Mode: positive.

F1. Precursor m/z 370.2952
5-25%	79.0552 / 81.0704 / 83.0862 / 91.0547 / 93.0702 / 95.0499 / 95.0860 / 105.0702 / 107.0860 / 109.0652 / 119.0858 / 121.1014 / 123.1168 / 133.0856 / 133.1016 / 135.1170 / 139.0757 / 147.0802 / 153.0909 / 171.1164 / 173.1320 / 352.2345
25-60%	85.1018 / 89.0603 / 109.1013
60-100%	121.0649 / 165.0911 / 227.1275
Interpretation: C21H40NO4+; most likely C21H36O4 as [M+NH4]+. No structure assigned. (p = 0.93). Elutes at 644 s.
Annotated peaks: 227.1275 C12H19O4+ | 173.1320 C13H17+ | 171.1164 C13H15+ | 165.0911 C10H13O2+ | 153.0909 C9H13O2+ | 147.0802 C10H11O+ | 139.0757 C8H11O2+ | 135.1170 C10H15+ | 123.1168 C9H15+ | 121.0649 C8H9O+ | 119.0858 C9H11+ | 109.1013 C8H13+ | 109.0652 C7H9O+ | 107.0860 C8H11+ | 105.0702 C8H9+ | 95.0860 C7H11+ | 95.0499 C6H7O+ | 93.0702 C7H9+ | 91.0547 C7H7+ | 85.1018 C6H13+ | 83.0862 C6H11+ | 81.0704 C6H9+ | 79.0552 C6H7+
Possible structures for C21H36O4 [M+NH4]+ (probability): CCCCCCC(C)(C)c1ccc(OCCOCCOCCO)cc1: 0.29 | none of these: 0.71

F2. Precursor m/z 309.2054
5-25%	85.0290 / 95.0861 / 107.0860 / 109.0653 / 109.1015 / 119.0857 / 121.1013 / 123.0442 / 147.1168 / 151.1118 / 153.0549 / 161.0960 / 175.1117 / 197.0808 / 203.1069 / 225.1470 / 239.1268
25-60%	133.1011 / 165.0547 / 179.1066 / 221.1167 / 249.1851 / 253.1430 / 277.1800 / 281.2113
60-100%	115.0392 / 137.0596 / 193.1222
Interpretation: Composition C18H29O4+; not identified further. (p = 1.00). Elutes at 634 s.
Annotated peaks: 281.2113 C17H29O3+ | 277.1800 C17H25O3+ | 249.1851 C16H25O2+ | 197.0808 C10H13O4+ | 193.1222 C12H17O2+ | 179.1066 C11H15O2+ | 175.1117 C12H15O+ | 165.0547 C9H9O3+ | 153.0549 C8H9O3+ | 151.1118 C10H15O+ | 147.1168 C11H15+ | 137.0596 C8H9O2+ | 123.0442 C7H7O2+ | 119.0857 C9H11+ | 115.0392 C5H7O3+ | 109.1015 C8H13+ | 109.0653 C7H9O+ | 107.0860 C8H11+ | 95.0861 C7H11+ | 85.0290 C4H5O2+

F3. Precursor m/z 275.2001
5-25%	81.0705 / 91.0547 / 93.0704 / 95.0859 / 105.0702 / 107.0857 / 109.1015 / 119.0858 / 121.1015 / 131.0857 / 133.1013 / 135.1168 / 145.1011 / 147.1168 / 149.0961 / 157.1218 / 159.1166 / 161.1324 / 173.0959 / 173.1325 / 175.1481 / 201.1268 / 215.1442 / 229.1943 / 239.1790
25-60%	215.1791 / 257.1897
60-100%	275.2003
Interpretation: Composition C18H27O2+; not identified further. (p = 1.00). Elutes at 636 s.
Annotated peaks: 275.2003 C18H27O2+ precursor | 257.1897 C18H25O+ | 215.1791 C16H23+ | 215.1442 C15H19O+ | 175.1481 C13H19+ | 173.1325 C13H17+ | 161.1324 C12H17+ | 157.1218 C9H17O2+ | 149.0961 C10H13O+ | 147.1168 C11H15+ | 135.1168 C10H15+ | 131.0857 C10H11+ | 119.0858 C9H11+ | 109.1015 C8H13+ | 107.0857 C8H11+ | 105.0702 C8H9+ | 95.0859 C7H11+ | 93.0704 C7H9+ | 91.0547 C7H7+ | 81.0705 C6H9+

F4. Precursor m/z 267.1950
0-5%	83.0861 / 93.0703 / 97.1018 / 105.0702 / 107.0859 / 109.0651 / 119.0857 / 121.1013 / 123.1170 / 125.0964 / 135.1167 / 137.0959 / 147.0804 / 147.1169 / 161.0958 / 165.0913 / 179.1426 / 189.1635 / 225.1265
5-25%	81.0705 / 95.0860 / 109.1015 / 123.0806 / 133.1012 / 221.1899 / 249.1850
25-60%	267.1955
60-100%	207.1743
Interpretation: Composition C16H27O3+; not identified further. (p = 1.00). Elutes at 637 s.
Annotated peaks: 267.1955 C16H27O3+ precursor | 249.1850 C16H25O2+ | 221.1899 C15H25O+ | 207.1743 C14H23O+ | 125.0964 C8H13O+ | 123.0806 C8H11O+ | 119.0857 C9H11+ | 109.1015 C8H13+ | 107.0859 C8H11+ | 95.0860 C7H11+ | 81.0705 C6H9+

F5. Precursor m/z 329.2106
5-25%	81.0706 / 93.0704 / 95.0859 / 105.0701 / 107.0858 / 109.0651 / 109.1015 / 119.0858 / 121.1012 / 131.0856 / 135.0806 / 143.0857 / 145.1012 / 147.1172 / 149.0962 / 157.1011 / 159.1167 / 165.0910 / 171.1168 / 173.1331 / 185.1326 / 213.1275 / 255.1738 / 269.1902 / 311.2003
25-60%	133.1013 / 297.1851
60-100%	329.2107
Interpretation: Composition C21H29O3+; not identified further. (p = 1.00). Elutes at 637 s.
Annotated peaks: 329.2107 C21H29O3+ precursor | 311.2003 C21H27O2+ | 297.1851 C20H25O2+ | 269.1902 C19H25O+ | 213.1275 C15H17O+ | 185.1326 C14H17+ | 173.1331 C13H17+ | 171.1168 C13H15+ | 165.0910 C10H13O2+ | 149.0962 C10H13O+ | 147.1172 C11H15+ | 143.0857 C11H11+ | 135.0806 C9H11O+ | 131.0856 C10H11+ | 119.0858 C9H11+ | 109.1015 C8H13+ | 109.0651 C7H9O+ | 107.0858 C8H11+ | 105.0701 C8H9+ | 95.0859 C7H11+ | 93.0704 C7H9+ | 81.0706 C6H9+

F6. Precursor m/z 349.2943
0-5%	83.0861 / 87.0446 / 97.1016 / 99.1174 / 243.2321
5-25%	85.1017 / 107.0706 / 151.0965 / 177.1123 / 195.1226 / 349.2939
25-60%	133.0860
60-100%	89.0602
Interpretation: Composition C19H41O5+; not identified further. Likely class: Organooxygen compounds. (p = 1.00). Elutes at 638 s.
Annotated peaks: 349.2939 C19H41O5+ precursor | 195.1226 C8H19O5+ | 151.0965 C6H15O4+ | 107.0706 C4H11O3+ | 85.1017 C6H13+

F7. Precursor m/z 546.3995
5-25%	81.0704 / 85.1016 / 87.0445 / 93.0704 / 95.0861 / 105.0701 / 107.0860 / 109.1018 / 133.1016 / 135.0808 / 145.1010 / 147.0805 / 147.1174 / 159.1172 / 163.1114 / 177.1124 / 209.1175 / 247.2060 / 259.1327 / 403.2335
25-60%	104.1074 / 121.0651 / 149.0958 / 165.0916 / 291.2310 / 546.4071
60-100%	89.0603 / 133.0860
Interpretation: Composition C29H56NO8+; not identified further. (p = 1.00). Elutes at 642 s.
Annotated peaks: 546.4071 C29H56NO8+ precursor | 403.2335 C20H35O8+ | 259.1327 C16H19O3+ | 247.2060 C17H27O+ | 209.1175 C12H17O3+ | 165.0916 C10H13O2+ | 163.1114 C11H15O+ | 149.0958 C10H13O+ | 147.1174 C11H15+ | 147.0805 C10H11O+ | 135.0808 C9H11O+ | 121.0651 C8H9O+ | 109.1018 C8H13+ | 107.0860 C8H11+ | 105.0701 C8H9+ | 95.0861 C7H11+ | 93.0704 C7H9+ | 87.0445 C4H7O2+ | 85.1016 C6H13+ | 81.0704 C6H9+

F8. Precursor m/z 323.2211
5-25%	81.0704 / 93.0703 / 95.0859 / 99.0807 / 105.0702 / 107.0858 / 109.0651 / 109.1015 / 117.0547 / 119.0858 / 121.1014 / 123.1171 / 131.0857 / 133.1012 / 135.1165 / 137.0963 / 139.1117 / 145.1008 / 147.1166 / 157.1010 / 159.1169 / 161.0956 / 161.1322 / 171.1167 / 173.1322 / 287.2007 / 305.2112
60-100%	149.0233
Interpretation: C19H31O4+; most likely C19H30O4 as [M+H]+. No structure assigned. (p = 0.92). Elutes at 634 s.
Annotated peaks: 305.2112 C19H29O3+ | 287.2007 C19H27O2+ | 173.1322 C13H17+ | 171.1167 C13H15+ | 161.1322 C12H17+ | 149.0233 C8H5O3+ | 147.1166 C11H15+ | 139.1117 C9H15O+ | 137.0963 C9H13O+ | 135.1165 C10H15+ | 131.0857 C10H11+ | 123.1171 C9H15+ | 119.0858 C9H11+ | 117.0547 C5H9O3+ | 109.1015 C8H13+ | 109.0651 C7H9O+ | 107.0858 C8H11+ | 105.0702 C8H9+ | 99.0807 C6H11O+ | 95.0859 C7H11+ | 93.0703 C7H9+ | 81.0704 C6H9+

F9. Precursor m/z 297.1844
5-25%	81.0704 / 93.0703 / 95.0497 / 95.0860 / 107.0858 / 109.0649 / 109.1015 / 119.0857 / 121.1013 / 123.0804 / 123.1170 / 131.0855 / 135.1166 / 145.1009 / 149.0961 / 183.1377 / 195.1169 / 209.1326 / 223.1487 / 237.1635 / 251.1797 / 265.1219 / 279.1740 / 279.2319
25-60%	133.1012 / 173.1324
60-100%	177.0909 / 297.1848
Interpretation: Composition C20H25O2+; not identified further. (p = 1.00) Co-elutes with F5, which gives this ion as a fragment: possibly formed in the source. Elutes at 635 s.
Annotated peaks: 297.1848 C20H25O2+ precursor | 251.1797 C19H23+ | 237.1635 C18H21+ | 223.1487 C17H19+ | 209.1326 C16H17+ | 195.1169 C15H15+ | 183.1377 C11H19O2+ | 177.0909 C11H13O2+ | 173.1324 C13H17+ | 149.0961 C10H13O+ | 135.1166 C10H15+ | 131.0855 C10H11+ | 123.1170 C9H15+ | 123.0804 C8H11O+ | 119.0857 C9H11+ | 109.1015 C8H13+ | 109.0649 C7H9O+ | 107.0858 C8H11+ | 95.0860 C7H11+ | 95.0497 C6H7O+ | 93.0703 C7H9+ | 81.0704 C6H9+

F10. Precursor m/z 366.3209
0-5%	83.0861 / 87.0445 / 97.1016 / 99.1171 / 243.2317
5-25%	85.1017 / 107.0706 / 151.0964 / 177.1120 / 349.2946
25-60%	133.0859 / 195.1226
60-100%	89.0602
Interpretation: C19H44NO5+; most likely C19H40O5 as [M+NH4]+. No structure assigned. (p = 0.99). Elutes at 637 s.
Annotated peaks: 349.2946 C19H41O5+ | 195.1226 C8H19O5+ | 151.0964 C6H15O4+ | 107.0706 C4H11O3+ | 85.1017 C6H13+
Possible structures for C19H40O5 [M+NH4]+ (probability): 2-[2-[2-(2-undecoxyethoxy)ethoxy]ethoxy]ethanol, CCCCCCCCCCCOCCOCCOCCOCCO: 0.49 | none of these: 0.51

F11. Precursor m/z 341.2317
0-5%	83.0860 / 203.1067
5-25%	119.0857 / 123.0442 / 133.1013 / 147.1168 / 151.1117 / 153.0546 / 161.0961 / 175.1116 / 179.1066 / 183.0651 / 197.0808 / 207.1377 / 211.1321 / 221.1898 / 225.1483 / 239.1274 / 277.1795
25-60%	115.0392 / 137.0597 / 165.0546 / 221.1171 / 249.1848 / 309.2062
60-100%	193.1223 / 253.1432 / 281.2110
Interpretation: C19H33O5+; most likely C19H32O5 as [M+H]+. No structure assigned. (p = 0.90). Elutes at 634 s.
Annotated peaks: 309.2062 C18H29O4+ | 281.2110 C17H29O3+ | 253.1432 C14H21O4+ | 249.1848 C16H25O2+ | 239.1274 C13H19O4+ | 225.1483 C13H21O3+ | 221.1898 C15H25O+ | 207.1377 C13H19O2+ | 197.0808 C10H13O4+ | 193.1223 C12H17O2+ | 183.0651 C9H11O4+ | 179.1066 C11H15O2+ | 175.1116 C12H15O+ | 165.0546 C9H9O3+ | 153.0546 C8H9O3+ | 151.1117 C10H15O+ | 147.1168 C11H15+ | 137.0597 C8H9O2+ | 123.0442 C7H7O2+ | 119.0857 C9H11+ | 115.0392 C5H7O3+ | 83.0860 C6H11+

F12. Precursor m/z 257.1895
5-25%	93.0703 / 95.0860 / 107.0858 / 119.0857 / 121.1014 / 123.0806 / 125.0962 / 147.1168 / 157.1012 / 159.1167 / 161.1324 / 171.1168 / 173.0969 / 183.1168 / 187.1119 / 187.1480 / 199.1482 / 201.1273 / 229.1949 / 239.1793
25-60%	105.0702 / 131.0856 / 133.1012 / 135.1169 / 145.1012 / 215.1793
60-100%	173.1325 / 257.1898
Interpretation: Composition C18H25O+; not identified further. (p = 1.00). Elutes at 640 s.
Annotated peaks: 257.1898 C18H25O+ precursor | 239.1793 C18H23+ | 229.1949 C17H25+ | 215.1793 C16H23+ | 201.1273 C14H17O+ | 199.1482 C15H19+ | 187.1480 C14H19+ | 187.1119 C13H15O+ | 183.1168 C14H15+ | 173.1325 C13H17+ | 171.1168 C13H15+ | 161.1324 C12H17+ | 147.1168 C11H15+ | 135.1169 C10H15+ | 131.0856 C10H11+ | 125.0962 C8H13O+ | 123.0806 C8H11O+ | 119.0857 C9H11+ | 107.0858 C8H11+ | 105.0702 C8H9+ | 95.0860 C7H11+ | 93.0703 C7H9+

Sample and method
Source given for the study: environmental samples
Mass spectrometer: Q Exactive
Preparation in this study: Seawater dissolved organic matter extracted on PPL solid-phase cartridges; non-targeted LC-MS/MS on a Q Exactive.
Extract: PPL solid-phase extraction
Setting: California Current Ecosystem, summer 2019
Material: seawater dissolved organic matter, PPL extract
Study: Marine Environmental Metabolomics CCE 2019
